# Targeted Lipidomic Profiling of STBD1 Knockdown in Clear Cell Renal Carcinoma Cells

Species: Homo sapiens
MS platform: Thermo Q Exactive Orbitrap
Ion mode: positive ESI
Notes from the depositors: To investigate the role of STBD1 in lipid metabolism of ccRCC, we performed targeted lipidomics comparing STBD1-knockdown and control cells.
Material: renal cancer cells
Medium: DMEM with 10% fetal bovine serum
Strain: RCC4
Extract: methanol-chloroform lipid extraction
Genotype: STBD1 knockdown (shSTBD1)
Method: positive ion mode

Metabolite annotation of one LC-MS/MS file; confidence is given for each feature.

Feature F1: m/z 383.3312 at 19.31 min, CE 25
dominant [50-100%]: [383.3311 [precursor]]
minor [0-10%]: [81.0706 [C6H9+] / 95.0862 [C7H11+] / 161.0945 / 206.0694]
Call: The ion is C27H43O+. (p = 0.93).
Ranked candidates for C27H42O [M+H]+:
3,5-cholestadien-7-one, CC(C)CCCC(C)C1CCC2C3C(=O)C=C4C=CCCC4(C)C3CCC12C: 42%
CC(C)CCCC(C)C1CCC2C3C(C=O)=C4C=CCCC4(C)C3CCC12C: 13%
CC(C)CCCC(C)C1CCC2C3CCC4=CC=CC(=O)C4(C)C3CCC12C: 5%
CC(C)CCCC(C)C1CCC2C3=CC=C4CC(=O)CCC4(C)C3CCC21C: 3%
none of these: 37%

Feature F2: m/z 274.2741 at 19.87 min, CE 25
dominant [50-100%]: [274.2742 [precursor]]
minor [0-10%]: [76.8779 / 80.9484 / 106.0868 [C4H12NO2+] / 172.9693 / 256.2642 [C16H34NO+]]
Call: The ion is C16H36NO2+. (p = 1.00).
Ranked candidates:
Lauryldiethanolamine, CCCCCCCCCCCCN(CCO)CCO as [M+H]+: 34%
Methyl pentadecanoate, CCCCCCCCCCCCCCC(=O)OC as [M+NH4]+: 4%
none of these: 62%

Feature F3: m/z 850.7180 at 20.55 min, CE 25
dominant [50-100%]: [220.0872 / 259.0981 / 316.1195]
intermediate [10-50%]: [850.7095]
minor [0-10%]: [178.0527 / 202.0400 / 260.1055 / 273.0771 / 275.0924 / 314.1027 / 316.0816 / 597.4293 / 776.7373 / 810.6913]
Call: No annotation.

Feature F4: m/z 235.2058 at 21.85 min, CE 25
dominant [50-100%]: [217.1952 [C16H25+] / 235.2061 [precursor]]
intermediate [10-50%]: [95.0864 [C7H11+] / 144.9216 / 147.1155]
Call: The ion is C16H27O+. (p = 0.93).
Ranked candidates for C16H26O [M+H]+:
2-butyl-3-prop-2-enyl-1-oxaspiro[4.5]dec-3-ene, C=CCC1=CC2(CCCCC2)OC1CCCC: 30%
2-butyl-4-prop-2-enyl-1-oxaspiro[4.5]dec-3-ene, C=CCC1=CC(CCCC)OC12CCCCC2: 9%
C=C1C2CC(CC2C2CCCC(O)C2)C1(C)C: 8%
none of these: 53%

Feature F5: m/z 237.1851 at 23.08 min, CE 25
dominant [50-100%]: [237.1858 [precursor]]
intermediate [10-50%]: [81.0708 [C6H9+] / 121.1018 [C9H13+] / 201.1636]
Call: The ion is C15H25O2+. (p = 0.99).
Ranked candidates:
CC1C(OC2(C)C3CC4CC3CC42)OC1(C)C as [M+H]+: 7%
CC1=CCC2C(CC2(C)C)C(O)(CO)CCC1O as [M+H-H2O]+: 5%
C=C1CCC2C(CC2(C)C)C(O)(CO)CCC1O as [M+H-H2O]+: 3%
none of these: 85%

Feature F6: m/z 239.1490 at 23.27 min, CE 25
dominant [50-100%]: [89.0604 [C4H9O2+] / 102.1282]
intermediate [10-50%]: [133.0863 [C6H13O3+] / 147.9461 / 208.9491]
Call: The ion is C10H23O6+. Class: Organooxygen compounds. Possibly formed in the source. (p = 0.94)
